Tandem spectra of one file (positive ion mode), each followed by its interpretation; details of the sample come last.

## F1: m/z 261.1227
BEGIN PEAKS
96.0422 0.05
98.0580 0.20 "C5H8NO+ (loss of C9H9NO2)"
107.0473 1.00 "C7H7O+ hydroxybenzyl"
108.0508 0.10
113.0698 0.11 "C5H9N2O+ (loss of C9H8O2)"
119.0477 0.10 "C8H7O+ (loss of C6H10N2O2)"
120.0792 0.04
136.0744 0.64 "C8H10NO+ tyrosine immonium"
137.0768 0.06
147.0425 0.04 "C9H7O2+ (loss of C5H10N2O)"
153.0657 0.05 "C7H9N2O2+ (*C1NC(=O)C2CCCN2C1=O)"
154.0728 0.19
155.0798 0.17 "C7H11N2O2+ (*C1NC(=O)C2CCCN2C1=O)"
156.0834 0.02
188.1058 0.05 "C12H14NO+ (loss of C2H3NO2)"
233.1273 0.04 "C13H17N2O2+ (loss of CO)"
261.1231 0.14 "C14H17N2O3+ precursor"
END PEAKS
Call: [M+H]+, C14H16N2O3, O=C1NC(Cc2ccc(O)cc2)C(=O)N2CCCC12, cyclo(tyrosyl-prolyl) [level 2]. Belongs to Organic acids and derivatives / Carboxylic acids and derivatives. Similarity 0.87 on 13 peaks. tR 2.1 min.

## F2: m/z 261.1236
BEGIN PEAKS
96.0424 0.05
98.0581 0.22 "C5H8NO+ (loss of C9H9NO2)"
107.0474 1.00 "C7H7O+ hydroxybenzyl"
108.0509 0.07
113.0689 0.12 "C5H9N2O+ (loss of C9H8O2)"
119.0477 0.11 "C8H7O+ (loss of C6H10N2O2)"
136.0742 0.60 "C8H10NO+ tyrosine immonium"
137.0766 0.06
147.0424 0.04 "C9H7O2+ (loss of C5H10N2O)"
153.0652 0.04 "C7H9N2O2+ (*C1NC(=O)C2CCCN2C1=O)"
154.0723 0.26
155.0799 0.16 "C7H11N2O2+ (*C1NC(=O)C2CCCN2C1=O)"
188.1082 0.02
233.1276 0.03 "C13H17N2O2+ (loss of CO)"
261.1226 0.12 "C14H17N2O3+ precursor"
END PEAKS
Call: Level 2: cyclo(tyrosyl-prolyl) | C14H16N2O3 | [M+H]+ | O=C1NC(Cc2ccc(O)cc2)C(=O)N2CCCC12. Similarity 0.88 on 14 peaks. tR 2.2 min.

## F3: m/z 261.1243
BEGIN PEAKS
96.0416 0.02
98.0583 0.25 "C5H8NO+ (loss of C9H9NO2)"
107.0473 1.00 "C7H7O+ hydroxybenzyl"
108.0505 0.07
113.0690 0.14 "C5H9N2O+ (loss of C9H8O2)"
119.0473 0.12 "C8H7O+ (loss of C6H10N2O2)"
127.0847 0.02 "C6H11N2O+ (loss of C8H6O2)"
136.0743 0.76 "C8H10NO+ tyrosine immonium"
137.0771 0.06
147.0428 0.04 "C9H7O2+ (loss of C5H10N2O)"
153.0655 0.03 "C7H9N2O2+ (*C1NC(=O)C2CCCN2C1=O)"
154.0723 0.27
155.0797 0.21 "C7H11N2O2+ (*C1NC(=O)C2CCCN2C1=O)"
156.0827 0.02
188.1063 0.05 "C12H14NO+ (loss of C2H3NO2)"
233.1292 0.04
261.1234 0.15 "C14H17N2O3+ precursor"
END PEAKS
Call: C14H16N2O3, seen as [M+H]+. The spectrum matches cyclo(tyrosyl-prolyl), O=C1NC(Cc2ccc(O)cc2)C(=O)N2CCCC12 (MSI level 2). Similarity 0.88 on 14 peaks. tR 2.3 min.

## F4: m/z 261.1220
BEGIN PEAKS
96.0426 0.03 "C5H6NO+ (loss of C9H11NO2)"
98.0578 0.23 "C5H8NO+ (loss of C9H9NO2)"
107.0472 1.00 "C7H7O+ hydroxybenzyl"
108.0501 0.07
113.0690 0.10 "C5H9N2O+ (loss of C9H8O2)"
119.0476 0.09 "C8H7O+ (loss of C6H10N2O2)"
136.0743 0.73 "C8H10NO+ tyrosine immonium"
137.0773 0.07
147.0429 0.05 "C9H7O2+ (loss of C5H10N2O)"
153.0650 0.03 "C7H9N2O2+ (*C1NC(=O)C2CCCN2C1=O)"
154.0720 0.22
155.0807 0.18 "C7H11N2O2+ (*C1NC(=O)C2CCCN2C1=O)"
188.1066 0.03 "C12H14NO+ (loss of C2H3NO2)"
233.1293 0.04
261.1238 0.13 "C14H17N2O3+ precursor"
END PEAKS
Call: C14H16N2O3, seen as [M+H]+. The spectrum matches cyclo(tyrosyl-prolyl), O=C1NC(Cc2ccc(O)cc2)C(=O)N2CCCC12 (MSI level 2). (Organic acids and derivatives / Carboxylic acids and derivatives). tR 2.3 min.

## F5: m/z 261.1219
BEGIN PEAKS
96.0418 0.04
98.0581 0.28 "C5H8NO+ (loss of C9H9NO2)"
107.0473 1.00 "C7H7O+ hydroxybenzyl"
108.0512 0.08
113.0692 0.11 "C5H9N2O+ (loss of C9H8O2)"
119.0478 0.12 "C8H7O+ (loss of C6H10N2O2)"
136.0745 0.75 "C8H10NO+ tyrosine immonium"
137.0766 0.06
147.0427 0.04 "C9H7O2+ (loss of C5H10N2O)"
153.0648 0.04 "C7H9N2O2+ (*C1NC(=O)C2CCCN2C1=O)"
154.0725 0.23
155.0799 0.20 "C7H11N2O2+ (*C1NC(=O)C2CCCN2C1=O)"
188.1062 0.03 "C12H14NO+ (loss of C2H3NO2)"
233.1279 0.03 "C13H17N2O2+ (loss of CO)"
261.1232 0.11 "C14H17N2O3+ precursor"
END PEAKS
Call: cyclo(tyrosyl-prolyl), C14H16N2O3, [M+H]+, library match (level 2). SMILES O=C1NC(Cc2ccc(O)cc2)C(=O)N2CCCC12. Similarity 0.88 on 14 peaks. tR 2.3 min.

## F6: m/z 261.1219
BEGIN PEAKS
96.0419 0.02
98.0581 0.26 "C5H8NO+ (loss of C9H9NO2)"
107.0473 1.00 "C7H7O+ hydroxybenzyl"
108.0509 0.09
113.0695 0.15 "C5H9N2O+ (loss of C9H8O2)"
119.0481 0.10 "C8H7O+ (loss of C6H10N2O2)"
136.0745 0.79 "C8H10NO+ tyrosine immonium"
137.0773 0.07
147.0432 0.04 "C9H7O2+ (loss of C5H10N2O)"
153.0649 0.03 "C7H9N2O2+ (*C1NC(=O)C2CCCN2C1=O)"
154.0728 0.24
155.0800 0.20 "C7H11N2O2+ (*C1NC(=O)C2CCCN2C1=O)"
188.1066 0.04 "C12H14NO+ (loss of C2H3NO2)"
233.1285 0.04 "C13H17N2O2+ (loss of CO)"
261.1228 0.14 "C14H17N2O3+ precursor"
END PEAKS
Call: Neutral formula C14H16N2O3 ([M+H]+); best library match cyclo(tyrosyl-prolyl), SMILES O=C1NC(Cc2ccc(O)cc2)C(=O)N2CCCC12. Stereochemistry is not determined. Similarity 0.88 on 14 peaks. tR 2.3 min.

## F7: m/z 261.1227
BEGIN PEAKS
96.0432 0.03
98.0582 0.29 "C5H8NO+ (loss of C9H9NO2)"
107.0473 1.00 "C7H7O+ hydroxybenzyl"
108.0509 0.07
113.0693 0.11 "C5H9N2O+ (loss of C9H8O2)"
119.0476 0.10 "C8H7O+ (loss of C6H10N2O2)"
136.0744 0.76 "C8H10NO+ tyrosine immonium"
137.0770 0.06
147.0427 0.05 "C9H7O2+ (loss of C5H10N2O)"
153.0649 0.04 "C7H9N2O2+ (*C1NC(=O)C2CCCN2C1=O)"
154.0727 0.21
155.0801 0.21 "C7H11N2O2+ (*C1NC(=O)C2CCCN2C1=O)"
188.1063 0.03 "C12H14NO+ (loss of C2H3NO2)"
233.1264 0.03 "C13H17N2O2+ (loss of CO)"
261.1229 0.13 "C14H17N2O3+ precursor"
END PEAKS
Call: [M+H]+, C14H16N2O3, O=C1NC(Cc2ccc(O)cc2)C(=O)N2CCCC12, cyclo(tyrosyl-prolyl) [level 2] Stereochemistry is not determined. (Carboxylic acids and derivatives). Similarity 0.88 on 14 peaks. tR 2.4 min.

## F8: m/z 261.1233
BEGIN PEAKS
96.0429 0.04
98.0579 0.25 "C5H8NO+ (loss of C9H9NO2)"
107.0473 1.00 "C7H7O+ hydroxybenzyl"
108.0508 0.07
113.0690 0.13 "C5H9N2O+ (loss of C9H8O2)"
119.0475 0.12 "C8H7O+ (loss of C6H10N2O2)"
136.0743 0.79 "C8H10NO+ tyrosine immonium"
137.0775 0.06
147.0435 0.03 "C9H7O2+ (loss of C5H10N2O)"
153.0644 0.04 "C7H9N2O2+ (*C1NC(=O)C2CCCN2C1=O)"
154.0724 0.29
155.0798 0.18 "C7H11N2O2+ (*C1NC(=O)C2CCCN2C1=O)"
188.1067 0.03 "C12H14NO+ (loss of C2H3NO2)"
233.1286 0.04 "C13H17N2O2+ (loss of CO)"
261.1230 0.15 "C14H17N2O3+ precursor"
END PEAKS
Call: [M+H]+, C14H16N2O3, c1cc(O)ccc1CC1NC(=O)C2CCCN2C1=O, cyclo(tyrosyl-prolyl) [level 2]. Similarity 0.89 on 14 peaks. tR 2.4 min.

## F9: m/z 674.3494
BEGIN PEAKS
143.1170 0.02
147.0752 0.09 "C5H11N2O3+"
171.1135 0.03
227.1015 0.03
233.1272 0.11 "C13H17N2O2+"
234.1324 0.03
244.1287 1.00
245.1319 0.09
261.1228 0.08
262.1278 0.02
268.1653 0.05
314.1697 0.02
407.1917 0.04
504.2446 0.26
505.2505 0.06
674.3472 0.06 "C32H48N7O9+ precursor"
END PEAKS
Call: Likely formula C32H47N7O9 ([M+H]+, ion C32H48N7O9+). tR 3.7 min.
Chance of each structure for C32H47N7O9 [M+H]+: CC(N)C(=O)NC(C(=O)N1CCCC1C(=O)NC(Cc1ccc(O)cc1)C(=O)N1CCCC1C(=O)NC(CCC(N)=O)C(=O)O)C(C)C (45%); not listed (55%)

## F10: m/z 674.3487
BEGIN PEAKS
143.1166 0.02
147.0753 0.10 "C5H11N2O3+"
171.1128 0.02
227.1026 0.03
233.1282 0.11
244.1290 1.00
245.1321 0.11
261.1236 0.08
268.1654 0.05
407.1929 0.04
504.2450 0.32
505.2483 0.08
674.3494 0.07 "C32H48N7O9+ precursor"
END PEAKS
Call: Likely formula C32H47N7O9 ([M+H]+, ion C32H48N7O9+). tR 3.8 min.
Chance of each structure for C32H47N7O9 [M+H]+: CC(N)C(=O)NC(C(=O)N1CCCC1C(=O)NC(Cc1ccc(O)cc1)C(=O)N1CCCC1C(=O)NC(CCC(N)=O)C(=O)O)C(C)C (45%); not listed (55%)

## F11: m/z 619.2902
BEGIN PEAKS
104.0509 0.03
120.0790 0.05 "C8H10N+"
126.0530 0.03
147.0753 0.07 "C5H11N2O3+"
195.1133 0.02
201.1056 0.03
244.1288 0.34
244.1647 0.10
245.1315 0.06
251.1211 0.10
279.1153 0.06
341.1819 1.00
342.1845 0.15
376.1703 0.04
END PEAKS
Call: Likely formula C29H42N6O7S ([M+H]+, ion C29H43N6O7S+). Class: Polypeptides. tR 4.0 min.
Chance of each structure for C29H42N6O7S [M+H]+: CSCCC(N)C(=O)NC(Cc1ccccc1)C(=O)N1CCCC1C(=O)N1CCCC1C(=O)NC(CCC(N)=O)C(=O)O (in silico) (22%); not listed (78%)

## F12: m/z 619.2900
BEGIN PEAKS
104.0507 0.06 "C4H10NS+"
120.0796 0.06 "C8H10N+"
126.0534 0.02
129.1006 0.03
147.0749 0.07 "C5H11N2O3+"
147.1110 0.03
195.1126 0.03
201.1056 0.03
217.1316 0.02
226.1549 0.02
229.0998 0.03
244.1289 0.39
244.1655 0.17
245.1306 0.05
245.1672 0.03
251.1202 0.12
279.1162 0.08
341.1815 1.00
342.1845 0.18
376.1689 0.08
391.2319 0.03
END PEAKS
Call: Likely formula C29H42N6O7S ([M+H]+, ion C29H43N6O7S+). Class: Polypeptides. tR 4.1 min.
Chance of each structure for C29H42N6O7S [M+H]+: CSCCC(N)C(=O)NC(Cc1ccccc1)C(=O)N1CCCC1C(=O)N1CCCC1C(=O)NC(CCC(N)=O)C(=O)O (in silico) (22%); not listed (78%)

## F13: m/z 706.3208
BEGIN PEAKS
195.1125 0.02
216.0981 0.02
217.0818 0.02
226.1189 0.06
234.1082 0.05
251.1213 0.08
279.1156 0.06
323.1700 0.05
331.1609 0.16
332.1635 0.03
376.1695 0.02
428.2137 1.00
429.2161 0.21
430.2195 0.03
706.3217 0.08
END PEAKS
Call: Likely formula C32H47N7O9S ([M+H]+, ion C32H48N7O9S+). Class: Polypeptides. tR 4.1 min.
Chance of each structure for C32H47N7O9S [M+H]+: CSCCC(N)C(=O)NC(Cc1ccccc1)C(=O)N1CCCC1C(=O)N1CCCC1C(=O)NC(CCC(N)=O)C(=O)NC(CO)C(=O)O (in silico) (21%); not listed (79%)

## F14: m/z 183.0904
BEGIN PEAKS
115.0527 0.56 "C9H7+ (loss of C3H4N2)"
116.0551 0.06
128.0605 0.01
129.0692 0.01
140.0481 0.02 "C10H6N+ (loss of C2H5N)"
141.0558 0.03
142.0632 0.08 "C10H8N+ (loss of C2H3N)"
143.0665 0.01
154.0637 0.02
156.0790 0.01
168.0678 0.09
181.0754 0.02
183.0914 1.00 "C12H11N2+ precursor"
END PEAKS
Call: Best structure, with high confidence: Harman, Cc1nccc2c1[nH]c1ccccc12 (C12H10N2, [M+H]+). Class: Harmala alkaloids. tR 4.2 min.
Chance of each structure for C12H10N2 [M+H]+: Harman, Cc1nccc2c1[nH]c1ccccc12 (92%); not listed (8%)

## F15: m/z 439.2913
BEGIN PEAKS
98.0582 0.13 "C5H8NO+"
99.0903 0.08 "C5H11N2+"
101.0688 0.07 "C4H9N2O+"
110.0693 0.12 "C5H8N3+"
115.0852 0.05 "C5H11N2O+"
116.0690 0.13 "C5H10NO2+"
120.0798 0.18 "C8H10N+"
126.0532 0.18 "C6H8NO2+"
129.1009 0.18 "C6H13N2O+"
136.0748 0.07 "C8H10NO+"
158.0922 0.09
183.1486 0.36 "C10H19N2O+"
184.1525 0.05
197.1642 0.06 "C11H21N2O+"
211.1441 0.47
212.1449 0.05
215.1388 0.09
225.1608 0.05 "C17H21+"
226.1183 0.06
229.1550 0.75 "C16H21O+"
230.1553 0.09
244.1298 0.13
326.1698 0.05 "C15H24N3O5+ (loss of C7H15N)"
326.2072 1.00
327.2098 0.14
409.2919 0.10
427.3032 0.12
439.2917 0.13 "C22H39N4O5+ precursor"
END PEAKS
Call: Likely formula C22H38N4O5 ([M+H]+, ion C22H39N4O5+). Class: Polypeptides. tR 4.8 min.
Chance of each structure for C22H38N4O5 [M+H]+: CC(C)CC(N)C(=O)N1CCCC1C(=O)N1CCCC1C(=O)NC(CC(C)C)C(=O)O (9%); CCC(C)C(N)C(=O)N1CCCC1C(=O)N1CCCC1C(=O)NC(CC(C)C)C(=O)O (in silico) (7%); CCC(C)C(NC(=O)C1CCCN1C(=O)C1CCCN1C(=O)C(N)CC(C)C)C(=O)O (in silico) (4%); CCC(C)C(N)C(=O)N1CCCC1C(=O)N1CCCC1C(=O)NC(C(=O)O)C(C)CC (in silico) (4%); not listed (76%)

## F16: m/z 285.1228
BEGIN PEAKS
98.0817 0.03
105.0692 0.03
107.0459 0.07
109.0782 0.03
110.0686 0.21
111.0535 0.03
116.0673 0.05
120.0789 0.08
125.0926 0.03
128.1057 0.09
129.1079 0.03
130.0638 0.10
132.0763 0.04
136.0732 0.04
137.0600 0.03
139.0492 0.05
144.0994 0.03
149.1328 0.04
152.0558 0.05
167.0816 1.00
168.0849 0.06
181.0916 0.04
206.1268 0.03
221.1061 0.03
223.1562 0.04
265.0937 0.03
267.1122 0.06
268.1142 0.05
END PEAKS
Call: Unknown. tR 5.3 min.

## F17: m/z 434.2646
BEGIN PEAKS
107.0474 0.21 "C7H7O+"
116.0687 0.02
128.1056 0.81 "C7H14NO+"
129.1085 0.06
148.0744 0.09 "C9H10NO+"
149.0589 0.07 "C9H9O2+"
149.1060 0.09 "C9H13N2+"
155.1166 0.05 "C8H15N2O+"
156.1008 0.29 "C8H14NO2+"
166.0860 0.49 "C9H12NO2+"
167.0898 0.04
173.1282 0.17 "C8H17N2O2+"
199.1814 0.03
241.1896 0.02
244.1308 0.03
261.1598 0.03
269.1855 0.14
270.1902 0.03
279.1701 1.00
280.1734 0.16
281.1768 0.03
416.2545 0.03
END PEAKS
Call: Likely formula C23H35N3O5 ([M+H]+, ion C23H36N3O5+). Class: Carboxylic acids and derivatives. tR 5.6 min.
Chance of each structure for C23H35N3O5 [M+H]+: CC(=O)NC(CC(C)C)C(=O)NC(CC(C)C)C(=O)NC(C=O)Cc1ccc(O)cc1 (in silico) (13%); not listed (87%)

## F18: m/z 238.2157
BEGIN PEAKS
95.0828 0.03
96.0789 0.55 "C6H10N+ (loss of C9H18O)"
103.0528 0.14 "C8H7+ (loss of C7H21NO)"
105.0683 1.00 "C8H9+ (loss of C7H19NO)"
106.0719 0.07
112.0752 0.13 "C6H10NO+ (loss of C9H18)"
120.0797 0.05 "C8H10N+ (loss of C7H18O)"
122.0945 0.04 "C8H12N+ (loss of C7H16O)"
134.0940 0.02
218.1886 0.03
220.2048 0.06 "C15H26N+ (loss of H2O)"
222.1833 0.06 "C14H24NO+ (loss of CH4)"
236.1997 0.02
238.2183 0.06
END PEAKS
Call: Ion formula probably C15H28NO+. tR 6.9 min.

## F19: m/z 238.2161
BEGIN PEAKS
95.0835 0.13 "C7H11+ (loss of C8H17NO)"
96.0802 0.04
98.0947 0.06 "C6H12N+ (loss of C9H16O)"
103.0526 0.03
105.0437 0.03
105.0679 0.63 "C8H9+ (loss of C7H19NO)"
106.0647 0.08 "C7H8N+ (loss of C8H20O)"
107.0700 0.03
108.0790 0.34 "C7H10N+ (loss of C8H18O)"
109.0834 0.03
109.0989 0.02
110.0941 0.05 "C7H12N+ (loss of C8H16O)"
118.0631 0.03
120.0792 0.16 "C8H10N+ (loss of C7H18O)"
121.0867 0.06
122.0949 0.10 "C8H12N+ (loss of C7H16O)"
134.0950 0.05
162.1284 0.02
180.1741 0.31 "C12H22N+ (loss of C3H6O)"
181.1775 0.05
206.1898 1.00 "C14H24N+ (loss of CH4O)"
207.1923 0.19
218.1894 0.17
220.2040 0.06 "C15H26N+ (loss of H2O)"
222.2207 0.05
238.2156 0.20 "C15H28NO+ precursor"
END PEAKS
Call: Likely formula C15H27NO ([M+H]+, ion C15H28NO+). tR 7.1 min.

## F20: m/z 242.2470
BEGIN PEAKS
95.0835 0.15 "C7H11+ (loss of C8H21NO)"
96.0796 0.07 "C6H10N+ (loss of C9H22O)"
97.0879 0.04
98.0560 0.02
98.0949 0.16 "C6H12N+ (loss of C9H20O)"
103.0526 0.08
105.0678 0.93
106.0708 0.07
109.0997 0.04 "C8H13+ (loss of C7H19NO)"
110.0952 0.09 "C7H12N+ (loss of C8H20O)"
111.1152 0.13 "C8H15+ (loss of C7H17NO)"
120.0804 0.03
122.0950 0.09
143.1407 0.07 "C9H19O+ (loss of C6H13N)"
154.0728 0.02
156.9613 0.02
196.2037 0.03
208.2049 0.15 "C14H26N+ (loss of CH6O)"
209.2102 0.04
222.1805 0.02
222.2198 0.03
224.2367 1.00 "C15H30N+ (loss of H2O)"
225.2387 0.18
238.2164 0.04
240.2315 0.09
242.2474 0.57 "C15H32NO+ precursor"
END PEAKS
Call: Likely formula C15H31NO ([M+H]+, ion C15H32NO+). tR 7.3 min.

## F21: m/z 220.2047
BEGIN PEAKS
95.0700 0.03
95.0844 0.02
96.0785 0.24 "C6H10N+ (loss of C9H16)"
103.0513 0.04
105.0682 0.05 "C8H9+ (loss of C7H17N)"
106.0639 0.15 "C7H8N+ (loss of C8H18)"
107.0687 0.02
108.0790 0.79 "C7H10N+ (loss of C8H16)"
109.0822 0.04
110.0957 0.04 "C7H12N+ (loss of C8H14)"
118.0642 0.06
120.0794 0.81 "C8H10N+ (loss of C7H16)"
121.0651 0.02
121.0854 0.20
122.0937 0.12 "C8H12N+ (loss of C7H14)"
123.1007 0.02
134.0951 0.05 "C9H12N+ (loss of C6H14)"
148.1094 0.03
152.1428 0.03 "C10H18N+ (loss of C5H8)"
159.1507 0.04
162.1272 0.02
204.1745 0.03
208.2057 0.02
218.1897 0.04
220.2059 1.00 "C15H26N+ precursor"
END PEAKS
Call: Composition C15H26N+; not identified further. tR 7.6 min.

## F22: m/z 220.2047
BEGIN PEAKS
95.0707 0.03
96.0786 0.10 "C6H10N+ (loss of C9H16)"
103.0533 0.02
105.0682 0.05 "C8H9+ (loss of C7H17N)"
106.0635 0.08 "C7H8N+ (loss of C8H18)"
107.0695 0.02
108.0789 0.58 "C7H10N+ (loss of C8H16)"
109.0824 0.05
118.0641 0.03
120.0793 0.65 "C8H10N+ (loss of C7H16)"
121.0860 0.16
122.0945 0.13 "C8H12N+ (loss of C7H14)"
132.0793 0.01
134.0948 0.03 "C9H12N+ (loss of C6H14)"
148.1119 0.02
152.1428 0.04 "C10H18N+ (loss of C5H8)"
218.1899 0.01
220.2058 1.00 "C15H26N+ precursor"
END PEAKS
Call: Composition C15H26N+; not identified further. tR 7.7 min.

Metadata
Sample origin: Xenorhabdus
MS platform: impact
Preparation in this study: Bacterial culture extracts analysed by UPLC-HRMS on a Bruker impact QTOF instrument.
Study: Xenorhabdus Photorhabdus GoetheUni
Repository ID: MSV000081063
